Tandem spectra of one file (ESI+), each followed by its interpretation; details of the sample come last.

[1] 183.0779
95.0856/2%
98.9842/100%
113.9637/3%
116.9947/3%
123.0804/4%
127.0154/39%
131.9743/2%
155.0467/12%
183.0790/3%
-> Best structure, with high confidence: Triethyl phosphate, CCOP(=O)(OCC)OCC (C6H15O4P, [M+H]+). Class: Organic phosphoric acids and derivatives. Confidence 0.98. Retention 5.4 min.
Peak formulas, by exact mass: 183.0790 = precursor; 155.0467 = C4H12O4P+; 127.0154 = C2H8O4P+; 98.9842 = H4O4P+
Ranked candidates for C6H15O4P [M+H]+: Triethyl phosphate, CCOP(=O)(OCC)OCC: 0.98; something else: 0.02

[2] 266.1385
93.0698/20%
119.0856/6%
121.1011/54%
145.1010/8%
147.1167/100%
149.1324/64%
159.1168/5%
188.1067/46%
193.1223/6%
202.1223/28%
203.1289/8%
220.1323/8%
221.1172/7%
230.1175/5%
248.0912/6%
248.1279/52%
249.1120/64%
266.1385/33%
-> The ion is C14H20NO4+. Confidence 0.99. Retention 5.0 min.
Peak formulas, by exact mass: 266.1385 = precursor; 249.1120 = C14H17O4+; 248.1279 = C14H18NO3+; 230.1175 = C14H16NO2+; 221.1172 = C13H17O3+; 220.1323 = C13H18NO2+; 202.1223 = C13H16NO+; 193.1223 = C12H17O2+; 188.1067 = C12H14NO+; 159.1168 = C12H15+; 149.1324 = C11H17+; 147.1167 = C11H15+; 145.1010 = C11H13+; 121.1011 = C9H13+; 119.0856 = C9H11+; 93.0698 = C7H9+

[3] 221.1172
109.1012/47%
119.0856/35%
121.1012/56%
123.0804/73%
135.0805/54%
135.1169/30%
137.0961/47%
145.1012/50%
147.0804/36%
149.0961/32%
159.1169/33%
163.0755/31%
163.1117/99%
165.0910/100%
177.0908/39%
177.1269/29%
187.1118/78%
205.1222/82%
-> The ion is C13H17O3+. Confidence 0.96. Retention 5.6 min.
Peak formulas, by exact mass: 177.1269 = C12H17O+; 177.0908 = C11H13O2+; 165.0910 = C10H13O2+; 163.1117 = C11H15O+; 163.0755 = C10H11O2+; 159.1169 = C12H15+; 149.0961 = C10H13O+; 147.0804 = C10H11O+; 145.1012 = C11H13+; 137.0961 = C9H13O+; 135.1169 = C10H15+; 135.0805 = C9H11O+; 123.0804 = C8H11O+; 121.1012 = C9H13+; 119.0856 = C9H11+; 109.1012 = C8H13+

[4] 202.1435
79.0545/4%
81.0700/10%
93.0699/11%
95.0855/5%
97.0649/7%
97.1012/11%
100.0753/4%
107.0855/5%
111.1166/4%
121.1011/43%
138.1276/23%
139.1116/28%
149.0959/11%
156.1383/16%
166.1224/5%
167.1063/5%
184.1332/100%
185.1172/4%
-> C10H20NO3+; most likely C10H19NO3 as [M+H]+. No structure assigned. Class: Fatty Acyls. Confidence 1.00. Retention 5.0 min.
Peak formulas, by exact mass: 184.1332 = C10H18NO2+; 167.1063 = C10H15O2+; 166.1224 = C10H16NO+; 156.1383 = C9H18NO+; 149.0959 = C10H13O+; 139.1116 = C9H15O+; 138.1276 = C9H16N+; 121.1011 = C9H13+; 111.1166 = C8H15+; 107.0855 = C8H11+; 100.0753 = C5H10NO+; 97.1012 = C7H13+; 97.0649 = C6H9O+; 95.0855 = C7H11+; 93.0699 = C7H9+; 81.0700 = C6H9+; 79.0545 = C6H7+
Ranked candidates for C10H19NO3 [M+H]+: 10-amino-10-oxodecanoic acid, NC(=O)CCCCCCCCC(=O)O: 0.45; 8-amino-3,6-dimethyl-8-oxooctanoic acid, CC(CCC(C)CC(=O)O)CC(N)=O: 0.08; something else: 0.47

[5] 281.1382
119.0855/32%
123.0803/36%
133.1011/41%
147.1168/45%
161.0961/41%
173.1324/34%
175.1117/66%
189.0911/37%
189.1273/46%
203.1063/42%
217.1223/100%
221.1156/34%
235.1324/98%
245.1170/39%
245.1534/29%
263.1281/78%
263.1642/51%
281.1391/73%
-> C15H21O5+; most likely C15H20O5 as [M+H]+. No structure assigned. Confidence 0.89. Retention 5.3 min.
Peak formulas, by exact mass: 281.1391 = precursor; 263.1281 = C15H19O4+; 245.1170 = C15H17O3+; 235.1324 = C14H19O3+; 217.1223 = C14H17O2+; 203.1063 = C13H15O2+; 189.1273 = C13H17O+; 189.0911 = C12H13O2+; 175.1117 = C12H15O+; 173.1324 = C13H17+; 161.0961 = C11H13O+; 147.1168 = C11H15+; 133.1011 = C10H13+; 123.0803 = C8H11O+; 119.0855 = C9H11+

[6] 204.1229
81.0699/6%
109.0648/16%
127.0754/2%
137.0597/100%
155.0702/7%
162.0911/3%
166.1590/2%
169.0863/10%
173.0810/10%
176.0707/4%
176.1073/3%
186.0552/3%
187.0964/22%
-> The ion is C9H18NO4+. Confidence 1.00. Retention 4.7 min.
Peak formulas, by exact mass: 187.0964 = C9H15O4+; 173.0810 = C8H13O4+; 169.0863 = C9H13O3+; 155.0702 = C8H11O3+; 137.0597 = C8H9O2+; 109.0648 = C7H9O+; 81.0699 = C6H9+

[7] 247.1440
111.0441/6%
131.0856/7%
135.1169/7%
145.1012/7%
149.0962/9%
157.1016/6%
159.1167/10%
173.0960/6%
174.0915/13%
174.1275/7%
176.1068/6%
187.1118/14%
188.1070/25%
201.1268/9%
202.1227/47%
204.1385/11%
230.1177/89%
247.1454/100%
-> The ion is C14H19N2O2+. Confidence 0.97. Retention 5.2 min.
Peak formulas, by exact mass: 247.1454 = precursor; 230.1177 = C14H16NO2+; 204.1385 = C13H18NO+; 202.1227 = C13H16NO+; 188.1070 = C12H14NO+; 187.1118 = C13H15O+; 176.1068 = C11H14NO+; 174.1275 = C12H16N+; 174.0915 = C11H12NO+; 173.0960 = C12H13O+; 159.1167 = C12H15+; 157.1016 = C12H13+; 149.0962 = C10H13O+; 145.1012 = C11H13+; 135.1169 = C10H15+; 131.0856 = C10H11+; 111.0441 = C6H7O2+

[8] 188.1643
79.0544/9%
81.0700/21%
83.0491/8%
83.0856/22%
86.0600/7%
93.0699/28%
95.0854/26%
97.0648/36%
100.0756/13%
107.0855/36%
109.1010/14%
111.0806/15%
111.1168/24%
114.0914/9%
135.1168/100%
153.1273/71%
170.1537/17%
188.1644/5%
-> The ion is C10H22NO2+. Confidence 1.00. Retention 5.1 min.
Peak formulas, by exact mass: 188.1644 = precursor; 170.1537 = C10H20NO+; 153.1273 = C10H17O+; 135.1168 = C10H15+; 114.0914 = C6H12NO+; 111.1168 = C8H15+; 111.0806 = C7H11O+; 109.1010 = C8H13+; 107.0855 = C8H11+; 100.0756 = C5H10NO+; 97.0648 = C6H9O+; 95.0854 = C7H11+; 93.0699 = C7H9+; 86.0600 = C4H8NO+; 83.0856 = C6H11+; 83.0491 = C5H7O+; 81.0700 = C6H9+; 79.0544 = C6H7+

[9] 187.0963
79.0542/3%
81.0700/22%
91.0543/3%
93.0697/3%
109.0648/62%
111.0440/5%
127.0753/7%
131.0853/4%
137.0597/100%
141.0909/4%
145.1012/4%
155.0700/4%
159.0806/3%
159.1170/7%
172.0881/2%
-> The ion is C9H15O4+. Confidence 1.00. Co-elutes with scan 6, which gives this ion as a fragment: possibly formed in the source. Retention 4.7 min.
Peak formulas, by exact mass: 137.0597 = C8H9O2+; 127.0753 = C7H11O2+; 111.0440 = C6H7O2+; 109.0648 = C7H9O+; 81.0700 = C6H9+

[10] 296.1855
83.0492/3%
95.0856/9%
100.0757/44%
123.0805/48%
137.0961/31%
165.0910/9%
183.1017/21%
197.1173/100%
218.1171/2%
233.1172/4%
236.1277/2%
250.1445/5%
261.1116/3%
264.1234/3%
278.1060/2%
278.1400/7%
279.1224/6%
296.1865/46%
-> The ion is C16H26NO4+. Confidence 0.98. Retention 5.3 min.
Peak formulas, by exact mass: 296.1865 = precursor; 250.1445 = C14H20NO3+; 197.1173 = C11H17O3+; 183.1017 = C10H15O3+; 165.0910 = C10H13O2+; 137.0961 = C9H13O+; 123.0805 = C8H11O+; 100.0757 = C5H10NO+; 95.0856 = C7H11+

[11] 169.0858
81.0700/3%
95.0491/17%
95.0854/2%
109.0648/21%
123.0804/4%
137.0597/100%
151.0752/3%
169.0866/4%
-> The ion is C9H13O3+. Confidence 0.99. Retention 5.3 min.
Peak formulas, by exact mass: 169.0866 = precursor; 137.0597 = C8H9O2+; 109.0648 = C7H9O+; 95.0491 = C6H7O+

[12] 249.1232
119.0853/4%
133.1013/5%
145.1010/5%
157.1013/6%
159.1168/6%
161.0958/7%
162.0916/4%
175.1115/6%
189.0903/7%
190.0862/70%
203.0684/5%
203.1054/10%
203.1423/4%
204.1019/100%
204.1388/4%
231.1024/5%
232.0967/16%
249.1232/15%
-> C13H17N2O3+; most likely C13H16N2O3 as [M+H]+. No structure assigned. Confidence 0.89. Retention 5.0 min.
Peak formulas, by exact mass: 249.1232 = precursor; 232.0967 = C13H14NO3+; 204.1019 = C12H14NO2+; 190.0862 = C11H12NO2+; 189.0903 = C12H13O2+; 175.1115 = C12H15O+; 162.0916 = C10H12NO+; 161.0958 = C11H13O+; 159.1168 = C12H15+; 157.1013 = C12H13+; 145.1010 = C11H13+; 133.1013 = C10H13+; 119.0853 = C9H11+
Ranked candidates for C13H16N2O3 [M+H]+: 2-(5-methoxy-1,3-dimethyl-2-oxoindol-3-yl)acetamide, COc1ccc2c(c1)C(C)(CC(N)=O)C(=O)N2C: 0.30; something else: 0.70

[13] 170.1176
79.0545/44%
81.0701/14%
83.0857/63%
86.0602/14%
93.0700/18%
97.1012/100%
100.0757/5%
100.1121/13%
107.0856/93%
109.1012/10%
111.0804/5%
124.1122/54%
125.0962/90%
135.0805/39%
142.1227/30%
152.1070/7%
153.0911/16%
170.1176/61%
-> The ion is C9H16NO2+. May be an in-source fragment. Confidence 1.00. Retention 5.6 min.
Peak formulas, by exact mass: 170.1176 = precursor; 153.0911 = C9H13O2+; 152.1070 = C9H14NO+; 142.1227 = C8H16NO+; 135.0805 = C9H11O+; 125.0962 = C8H13O+; 124.1122 = C8H14N+; 111.0804 = C7H11O+; 109.1012 = C8H13+; 107.0856 = C8H11+; 100.1121 = C6H14N+; 100.0757 = C5H10NO+; 97.1012 = C7H13+; 93.0700 = C7H9+; 86.0602 = C4H8NO+; 83.0857 = C6H11+; 81.0701 = C6H9+; 79.0545 = C6H7+

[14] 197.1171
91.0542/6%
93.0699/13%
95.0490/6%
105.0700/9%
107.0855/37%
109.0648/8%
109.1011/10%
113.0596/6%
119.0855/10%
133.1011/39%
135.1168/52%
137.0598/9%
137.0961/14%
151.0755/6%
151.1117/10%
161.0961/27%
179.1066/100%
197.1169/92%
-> Neutral formula C11H16O3 ([M+H]+); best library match Loliolide, SMILES CC1(C)CC(O)CC2(C)OC(=O)C=C12. No standard was run, so an isomer is possible. Retention 4.9 min.
Peak formulas, by exact mass: 197.1169 = precursor; 179.1066 = C11H15O2+; 161.0961 = C11H13O+; 151.1117 = C10H15O+; 151.0755 = C9H11O2+; 137.0961 = C9H13O+; 137.0598 = C8H9O2+; 135.1168 = C10H15+; 133.1011 = C10H13+; 119.0855 = C9H11+; 113.0596 = C6H9O2+; 109.1011 = C8H13+; 109.0648 = C7H9O+; 107.0855 = C8H11+; 105.0700 = C8H9+; 95.0490 = C6H7O+; 93.0699 = C7H9+; 91.0542 = C7H7+

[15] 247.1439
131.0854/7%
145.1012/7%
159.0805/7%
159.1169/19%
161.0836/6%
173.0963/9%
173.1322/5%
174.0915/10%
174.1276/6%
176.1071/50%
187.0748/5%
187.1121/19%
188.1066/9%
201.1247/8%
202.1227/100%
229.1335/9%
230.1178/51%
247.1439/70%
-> The ion is C14H19N2O2+. Confidence 0.99. Retention 5.5 min.
Peak formulas, by exact mass: 247.1439 = precursor; 230.1178 = C14H16NO2+; 229.1335 = C14H17N2O+; 202.1227 = C13H16NO+; 188.1066 = C12H14NO+; 187.1121 = C13H15O+; 187.0748 = C12H11O2+; 176.1071 = C11H14NO+; 174.1276 = C12H16N+; 174.0915 = C11H12NO+; 173.1322 = C13H17+; 173.0963 = C12H13O+; 159.1169 = C12H15+; 159.0805 = C11H11O+; 145.1012 = C11H13+; 131.0854 = C10H11+

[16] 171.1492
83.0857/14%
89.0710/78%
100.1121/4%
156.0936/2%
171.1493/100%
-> C9H19N2O+; most likely C9H18N2O as [M+H]+. No structure assigned. Confidence 0.93. Retention 5.6 min.
Peak formulas, by exact mass: 171.1493 = precursor; 100.1121 = C6H14N+; 89.0710 = C3H9N2O+; 83.0857 = C6H11+
Ranked candidates for C9H18N2O [M+H]+: 2-amino-N-cyclohexylpropanamide, CC(N)C(=O)NC1CCCCC1: 0.08; 2-(methylamino)-N-(1-methylcyclopentyl)acetamide, CNCC(=O)NC1(C)CCCC1: 0.04; 1-Cyclohexyl-3-ethylurea, CCNC(=O)NC1CCCCC1: 0.04; something else: 0.84

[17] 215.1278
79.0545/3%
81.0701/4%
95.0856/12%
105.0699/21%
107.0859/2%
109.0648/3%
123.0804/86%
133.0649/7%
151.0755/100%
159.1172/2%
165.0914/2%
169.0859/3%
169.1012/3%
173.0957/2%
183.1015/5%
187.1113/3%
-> C11H19O4+; most likely C11H18O4 as [M+H]+. No structure assigned. Confidence 0.93. Retention 5.6 min.
Peak formulas, by exact mass: 183.1015 = C10H15O3+; 151.0755 = C9H11O2+; 133.0649 = C9H9O+; 123.0804 = C8H11O+; 105.0699 = C8H9+; 95.0856 = C7H11+; 81.0701 = C6H9+

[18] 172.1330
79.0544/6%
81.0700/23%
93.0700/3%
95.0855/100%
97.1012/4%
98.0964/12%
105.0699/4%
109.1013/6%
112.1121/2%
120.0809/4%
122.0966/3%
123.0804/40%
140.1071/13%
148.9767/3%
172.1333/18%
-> The ion is C9H18NO2+. Confidence 0.97. Retention 4.8 min.
Peak formulas, by exact mass: 172.1333 = precursor; 140.1071 = C8H14NO+; 123.0804 = C8H11O+; 120.0809 = C8H10N+; 109.1013 = C8H13+; 98.0964 = C6H12N+; 95.0855 = C7H11+; 81.0700 = C6H9+; 79.0544 = C6H7+

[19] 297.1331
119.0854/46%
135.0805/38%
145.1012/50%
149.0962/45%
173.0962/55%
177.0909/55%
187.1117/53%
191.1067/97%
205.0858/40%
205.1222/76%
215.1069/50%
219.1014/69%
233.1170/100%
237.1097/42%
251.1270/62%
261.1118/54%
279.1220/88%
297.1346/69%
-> C15H21O6+; most likely C15H20O6 as [M+H]+. No structure assigned. Confidence 0.98. Retention 4.8 min.
Peak formulas, by exact mass: 297.1346 = precursor; 279.1220 = C15H19O5+; 261.1118 = C15H17O4+; 251.1270 = C14H19O4+; 233.1170 = C14H17O3+; 219.1014 = C13H15O3+; 215.1069 = C14H15O2+; 205.1222 = C13H17O2+; 205.0858 = C12H13O3+; 191.1067 = C12H15O2+; 187.1117 = C13H15O+; 177.0909 = C11H13O2+; 173.0962 = C12H13O+; 149.0962 = C10H13O+; 145.1012 = C11H13+; 135.0805 = C9H11O+; 119.0854 = C9H11+

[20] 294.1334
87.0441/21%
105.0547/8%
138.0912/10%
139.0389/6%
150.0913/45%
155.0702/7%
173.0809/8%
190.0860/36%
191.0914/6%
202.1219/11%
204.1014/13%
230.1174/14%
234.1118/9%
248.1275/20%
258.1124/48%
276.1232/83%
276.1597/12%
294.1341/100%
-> C15H20NO5+; most likely C15H19NO5 as [M+H]+. No structure assigned. Confidence 0.80. Retention 5.0 min.
Peak formulas, by exact mass: 294.1341 = precursor; 276.1232 = C15H18NO4+; 258.1124 = C15H16NO3+; 248.1275 = C14H18NO3+; 234.1118 = C13H16NO3+; 230.1174 = C14H16NO2+; 204.1014 = C12H14NO2+; 202.1219 = C13H16NO+; 190.0860 = C11H12NO2+; 173.0809 = C8H13O4+; 155.0702 = C8H11O3+; 150.0913 = C9H12NO+; 139.0389 = C7H7O3+; 138.0912 = C8H12NO+; 105.0547 = C4H9O3+; 87.0441 = C4H7O2+

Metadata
MS platform: Q Exactive
Method: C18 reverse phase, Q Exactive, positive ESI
Run type: pooled QC
Project: Lab ETNP 2017 and 2018
Keywords: DOM, marine metabolomes
Repository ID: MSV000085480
